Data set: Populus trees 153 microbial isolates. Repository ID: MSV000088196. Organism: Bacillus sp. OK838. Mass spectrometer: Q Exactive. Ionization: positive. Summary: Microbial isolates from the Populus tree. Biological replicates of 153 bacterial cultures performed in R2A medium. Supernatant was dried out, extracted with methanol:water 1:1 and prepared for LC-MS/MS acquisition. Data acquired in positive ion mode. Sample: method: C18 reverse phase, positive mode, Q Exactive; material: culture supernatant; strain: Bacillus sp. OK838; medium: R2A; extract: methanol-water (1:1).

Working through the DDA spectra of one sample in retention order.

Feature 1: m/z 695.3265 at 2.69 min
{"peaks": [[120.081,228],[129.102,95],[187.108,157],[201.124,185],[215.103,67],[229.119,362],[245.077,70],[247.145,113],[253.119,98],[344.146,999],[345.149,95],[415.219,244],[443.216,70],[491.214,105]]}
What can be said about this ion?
C31H47N6O12+; most likely C31H46N6O12 as [M+H]+. No structure assigned. Likely class: Polypeptides. Estimated probability 0.98.

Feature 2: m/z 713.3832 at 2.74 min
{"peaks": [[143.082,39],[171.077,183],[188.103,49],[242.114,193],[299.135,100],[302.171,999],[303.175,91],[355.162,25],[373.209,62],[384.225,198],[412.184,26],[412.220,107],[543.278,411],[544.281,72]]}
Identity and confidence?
Composition C34H54N6NaO9+; not identified further. This ion alone may not settle the call. Estimated probability 0.93.

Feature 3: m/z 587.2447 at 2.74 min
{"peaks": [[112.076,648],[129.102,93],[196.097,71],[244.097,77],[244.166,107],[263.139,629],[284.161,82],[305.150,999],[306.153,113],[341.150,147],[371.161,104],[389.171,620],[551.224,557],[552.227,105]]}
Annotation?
C26H39N2O13+; most likely C26H38N2O13 as [M+H]+. No structure assigned. Estimated probability 0.92.

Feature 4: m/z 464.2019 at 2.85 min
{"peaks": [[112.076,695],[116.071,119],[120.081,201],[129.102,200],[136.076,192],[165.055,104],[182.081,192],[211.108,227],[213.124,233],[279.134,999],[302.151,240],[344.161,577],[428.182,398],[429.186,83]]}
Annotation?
C22H30N3O8+; most likely C22H29N3O8 as [M+H]+. No structure assigned. Estimated probability 0.92.

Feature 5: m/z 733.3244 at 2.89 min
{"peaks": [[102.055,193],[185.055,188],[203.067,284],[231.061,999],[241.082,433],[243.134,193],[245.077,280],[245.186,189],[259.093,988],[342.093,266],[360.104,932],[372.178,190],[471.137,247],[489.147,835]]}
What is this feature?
C30H49N6O15+; most likely C30H48N6O15 as [M+H]+. No structure assigned. Likely class: Polypeptides. Estimated probability 0.97.

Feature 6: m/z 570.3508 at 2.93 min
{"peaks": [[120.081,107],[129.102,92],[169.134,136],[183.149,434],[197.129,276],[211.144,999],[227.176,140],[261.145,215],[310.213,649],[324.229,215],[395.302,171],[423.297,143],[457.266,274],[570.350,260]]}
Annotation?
C27H48N5O8+; most likely C27H47N5O8 as [M+H]+. No structure assigned. Likely class: Polypeptides. Estimated probability 0.99.

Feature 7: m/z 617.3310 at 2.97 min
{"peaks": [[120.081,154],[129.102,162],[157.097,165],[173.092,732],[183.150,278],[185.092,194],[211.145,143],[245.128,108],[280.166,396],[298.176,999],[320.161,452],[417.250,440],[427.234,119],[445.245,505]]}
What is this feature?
Composition C30H45N6O8+; not identified further. Estimated probability 0.98.

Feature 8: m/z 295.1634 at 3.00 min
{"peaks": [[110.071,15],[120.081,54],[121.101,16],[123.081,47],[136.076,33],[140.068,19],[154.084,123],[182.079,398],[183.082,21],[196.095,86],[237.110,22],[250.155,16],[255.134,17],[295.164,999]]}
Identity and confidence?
C13H24N2NaO4+; most likely C13H24N2O4 as [M+Na]+. No structure assigned. Likely class: Carboxylic acids and derivatives. Estimated probability 0.91.

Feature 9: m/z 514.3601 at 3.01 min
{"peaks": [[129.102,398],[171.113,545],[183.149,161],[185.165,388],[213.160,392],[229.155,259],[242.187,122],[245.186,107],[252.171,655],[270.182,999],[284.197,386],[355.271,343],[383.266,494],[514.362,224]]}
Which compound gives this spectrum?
C25H48N5O6+; most likely C25H47N5O6 as [M+H]+. No structure assigned. Estimated probability 0.98.

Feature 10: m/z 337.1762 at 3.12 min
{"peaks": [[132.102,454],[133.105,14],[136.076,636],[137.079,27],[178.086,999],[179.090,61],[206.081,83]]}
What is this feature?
C17H25N2O5+; most likely C17H24N2O5 as [M+H]+. No structure assigned. Likely class: Carboxylic acids and derivatives. Estimated probability 0.99.

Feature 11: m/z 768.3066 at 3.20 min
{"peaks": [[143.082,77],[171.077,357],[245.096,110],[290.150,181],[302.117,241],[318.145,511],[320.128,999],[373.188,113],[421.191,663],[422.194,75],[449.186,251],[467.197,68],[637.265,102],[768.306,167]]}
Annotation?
C33H50N7O10S2+; most likely C33H49N7O10S2 as [M+H]+. No structure assigned. Estimated probability 0.91.
Possible structures for C33H49N7O10S2 [M+H]+ (probability): 0.13 CSCCC(N)C(=O)N1CC(O)CC1C(=O)NCC(=O)NC(Cc1ccccc1)C(=O)N1CC(O)CC1C(=O)NCC(=O)NC(CCSC)C(=O)O (in silico) | 0.87 not listed

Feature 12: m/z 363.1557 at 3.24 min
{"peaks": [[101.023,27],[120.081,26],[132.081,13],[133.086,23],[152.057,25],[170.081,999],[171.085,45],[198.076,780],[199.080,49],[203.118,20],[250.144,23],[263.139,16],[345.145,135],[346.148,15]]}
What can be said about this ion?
C18H23N2O6+; most likely C18H22N2O6 as [M+H]+. No structure assigned. Likely class: Carboxylic acids and derivatives. Estimated probability 0.99.
Possible structures for C18H22N2O6 [M+H]+ (probability): 0.19 O=C(O)CCC(=O)N1CCCC1C(=O)NC(Cc1ccccc1)C(=O)O (in silico) | 0.81 not listed

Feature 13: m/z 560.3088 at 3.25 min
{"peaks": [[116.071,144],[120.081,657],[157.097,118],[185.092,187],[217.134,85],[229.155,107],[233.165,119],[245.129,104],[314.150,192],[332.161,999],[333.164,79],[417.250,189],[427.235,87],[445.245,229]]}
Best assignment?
C28H42N5O7+; most likely C28H41N5O7 as [M+H]+. No structure assigned. Likely class: Polypeptides. Estimated probability 0.94.

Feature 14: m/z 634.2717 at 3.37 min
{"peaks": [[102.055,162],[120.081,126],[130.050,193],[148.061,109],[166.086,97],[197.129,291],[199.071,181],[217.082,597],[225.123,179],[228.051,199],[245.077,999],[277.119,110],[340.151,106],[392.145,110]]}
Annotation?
C29H40N5O11+; most likely C29H39N5O11 as [M+H]+. No structure assigned. Likely class: Polypeptides. Estimated probability 0.99.

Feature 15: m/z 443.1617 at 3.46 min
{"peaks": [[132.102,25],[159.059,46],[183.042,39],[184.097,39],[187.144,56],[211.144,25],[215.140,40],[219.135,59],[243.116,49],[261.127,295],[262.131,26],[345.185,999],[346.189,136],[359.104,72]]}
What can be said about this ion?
C16H32N2O8PS+; most likely C16H31N2O8PS as [M+H]+. No structure assigned. Likely class: Carboxylic acids and derivatives. Estimated probability 0.91.
Possible structures for C16H31N2O8PS [M+H]+ (probability): 0.13 CCCCC(=O)SCCNC(=O)CCNC(=O)C(O)C(C)(C)COP(=O)(O)O (in silico) | 0.06 CC(C)CC(=O)SCCNC(=O)CCNC(=O)C(O)C(C)(C)COP(=O)(O)O (in silico) | 0.81 not listed

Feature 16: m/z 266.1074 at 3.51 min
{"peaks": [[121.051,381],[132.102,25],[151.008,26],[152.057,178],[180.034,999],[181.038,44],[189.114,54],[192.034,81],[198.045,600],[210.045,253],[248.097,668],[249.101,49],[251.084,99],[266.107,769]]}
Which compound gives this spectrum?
C11H16N5OS+; most likely C11H15N5OS as [M+H]+. No structure assigned. Likely class: Imidazopyrimidines. Estimated probability 0.93.
Possible structures for C11H15N5OS [M+H]+ (probability): 0.21 CC(C)=CCNc1nc(S(C)=O)nc2nc[nH]c12 (in silico) | 0.79 not listed

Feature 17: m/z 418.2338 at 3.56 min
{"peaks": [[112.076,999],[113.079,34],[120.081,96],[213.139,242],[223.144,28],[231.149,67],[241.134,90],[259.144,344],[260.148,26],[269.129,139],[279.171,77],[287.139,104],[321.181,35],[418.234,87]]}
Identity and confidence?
C22H32N3O5+; most likely C22H31N3O5 as [M+H]+. No structure assigned. Likely class: Carboxylic acids and derivatives. Estimated probability 0.88.

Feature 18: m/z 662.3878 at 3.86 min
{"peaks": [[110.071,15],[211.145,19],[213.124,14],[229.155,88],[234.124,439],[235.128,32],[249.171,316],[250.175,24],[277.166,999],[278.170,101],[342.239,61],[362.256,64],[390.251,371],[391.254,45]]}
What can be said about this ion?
Unknown.

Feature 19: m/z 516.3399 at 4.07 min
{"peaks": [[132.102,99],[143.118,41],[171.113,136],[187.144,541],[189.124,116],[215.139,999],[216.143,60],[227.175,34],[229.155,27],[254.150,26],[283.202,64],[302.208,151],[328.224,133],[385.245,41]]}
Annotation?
C24H46N5O7+; most likely C24H45N5O7 as [M+H]+. No structure assigned. Estimated probability 0.99.

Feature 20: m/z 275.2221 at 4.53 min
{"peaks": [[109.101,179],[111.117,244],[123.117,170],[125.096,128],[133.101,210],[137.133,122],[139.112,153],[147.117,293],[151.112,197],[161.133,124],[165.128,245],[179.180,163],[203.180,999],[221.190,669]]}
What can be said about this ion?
C15H31O4+; most likely C15H30O4 as [M+H]+. No structure assigned. Estimated probability 0.94.

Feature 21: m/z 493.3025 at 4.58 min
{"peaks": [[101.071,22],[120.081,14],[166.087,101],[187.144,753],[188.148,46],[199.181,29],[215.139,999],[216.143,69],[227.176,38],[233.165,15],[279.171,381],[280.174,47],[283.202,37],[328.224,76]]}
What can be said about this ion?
C25H41N4O6+; most likely C25H40N4O6 as [M+H]+. No structure assigned. Estimated probability 0.99.

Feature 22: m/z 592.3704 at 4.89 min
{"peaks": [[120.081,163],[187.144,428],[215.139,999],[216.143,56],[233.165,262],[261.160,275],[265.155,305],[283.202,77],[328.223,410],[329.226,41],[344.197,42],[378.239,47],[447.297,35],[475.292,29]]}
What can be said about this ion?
C30H50N5O7+; most likely C30H49N5O7 as [M+H]+. No structure assigned. Estimated probability 1.00.

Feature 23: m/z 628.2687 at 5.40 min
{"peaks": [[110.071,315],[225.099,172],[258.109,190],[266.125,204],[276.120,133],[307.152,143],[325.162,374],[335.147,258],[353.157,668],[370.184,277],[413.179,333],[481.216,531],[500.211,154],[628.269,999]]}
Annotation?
C24H38N9O11+; most likely C24H37N9O11 as [M+H]+. No structure assigned. Likely class: Polypeptides. Estimated probability 0.97.

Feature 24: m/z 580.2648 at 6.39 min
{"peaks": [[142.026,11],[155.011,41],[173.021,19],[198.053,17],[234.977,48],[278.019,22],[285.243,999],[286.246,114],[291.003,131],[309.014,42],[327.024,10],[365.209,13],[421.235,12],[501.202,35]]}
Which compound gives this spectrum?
Composition C22H48NO12P2+; not identified further. Likely class: Glycerophospholipids. Estimated probability 0.91.

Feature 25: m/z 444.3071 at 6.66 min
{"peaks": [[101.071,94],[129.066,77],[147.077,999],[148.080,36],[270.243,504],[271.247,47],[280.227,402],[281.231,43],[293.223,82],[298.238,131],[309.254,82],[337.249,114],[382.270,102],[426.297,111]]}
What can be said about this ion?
C22H42N3O6+; most likely C22H41N3O6 as [M+H]+. No structure assigned. Likely class: Carboxylic acids and derivatives. Estimated probability 0.98.

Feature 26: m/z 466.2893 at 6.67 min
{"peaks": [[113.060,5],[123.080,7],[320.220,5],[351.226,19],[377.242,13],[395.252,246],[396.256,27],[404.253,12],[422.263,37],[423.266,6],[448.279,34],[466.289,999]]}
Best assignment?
C22H41N3NaO6+; most likely C22H41N3O6 as [M+Na]+. No structure assigned. Likely class: Carboxylic acids and derivatives. This ion alone may not settle the call. Estimated probability 0.93.

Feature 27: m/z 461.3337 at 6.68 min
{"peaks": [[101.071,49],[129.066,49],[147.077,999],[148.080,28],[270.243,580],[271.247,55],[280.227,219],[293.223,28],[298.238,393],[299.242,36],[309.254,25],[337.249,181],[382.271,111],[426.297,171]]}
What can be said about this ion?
C22H45N4O6+; most likely C22H41N3O6 as [M+NH4]+. No structure assigned. Estimated probability 0.99.

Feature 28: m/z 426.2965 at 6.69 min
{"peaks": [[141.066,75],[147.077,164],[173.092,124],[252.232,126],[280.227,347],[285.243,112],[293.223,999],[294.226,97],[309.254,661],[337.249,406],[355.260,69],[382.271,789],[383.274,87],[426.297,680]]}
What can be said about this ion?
Best ion formula, uncertain: C22H40N3O5+. Estimated probability 0.79.

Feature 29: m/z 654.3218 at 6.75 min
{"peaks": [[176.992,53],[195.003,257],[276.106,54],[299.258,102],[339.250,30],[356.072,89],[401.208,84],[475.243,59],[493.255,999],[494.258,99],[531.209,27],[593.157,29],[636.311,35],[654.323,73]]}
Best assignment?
C27H54NNaO13P+; most likely C27H54NO13P as [M+Na]+. No structure assigned. This ion alone may not settle the call. Estimated probability 0.90.

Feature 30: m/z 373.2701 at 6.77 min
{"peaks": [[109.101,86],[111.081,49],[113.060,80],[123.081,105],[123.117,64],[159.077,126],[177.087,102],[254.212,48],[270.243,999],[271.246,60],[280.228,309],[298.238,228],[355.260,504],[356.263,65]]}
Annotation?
C19H37N2O5+; most likely C19H36N2O5 as [M+H]+. No structure assigned. Likely class: Carboxylic acids and derivatives. Estimated probability 0.98.

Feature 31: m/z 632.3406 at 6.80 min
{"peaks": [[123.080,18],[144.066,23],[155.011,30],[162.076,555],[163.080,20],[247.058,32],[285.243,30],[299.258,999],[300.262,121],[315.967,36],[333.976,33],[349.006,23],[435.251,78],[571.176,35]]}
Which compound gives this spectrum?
C27H55NO13P+; most likely C27H54NO13P as [M+H]+. No structure assigned. Estimated probability 0.97.

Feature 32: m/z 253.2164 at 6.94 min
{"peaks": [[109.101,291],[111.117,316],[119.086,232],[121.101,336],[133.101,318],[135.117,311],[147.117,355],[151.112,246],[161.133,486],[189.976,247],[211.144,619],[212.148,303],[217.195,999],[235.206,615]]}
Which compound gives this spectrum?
Composition C16H29O2+; not identified further. Estimated probability 1.00.
Possible structures for C16H28O2 [M+H]+ (probability): 0.33 5-[(Z)-dodec-5-enyl]oxolan-2-one, CCCCCCC=CCCCCC1CCC(=O)O1 | 0.04 6-[(Z)-undec-4-enyl]oxan-2-one, CCCCCCC=CCCCC1CCCC(=O)O1 | 0.03 12-pentyl-1-oxacyclododec-7-en-2-one, CCCCCC1CCCC=CCCCCC(=O)O1 | 0.60 not listed

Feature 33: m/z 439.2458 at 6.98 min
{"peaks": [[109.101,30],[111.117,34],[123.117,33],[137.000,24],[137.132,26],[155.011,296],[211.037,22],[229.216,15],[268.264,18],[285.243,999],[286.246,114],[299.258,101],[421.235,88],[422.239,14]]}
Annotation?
Composition C20H40O8P+; not identified further. Likely class: Glycerophospholipids. Estimated probability 0.97.
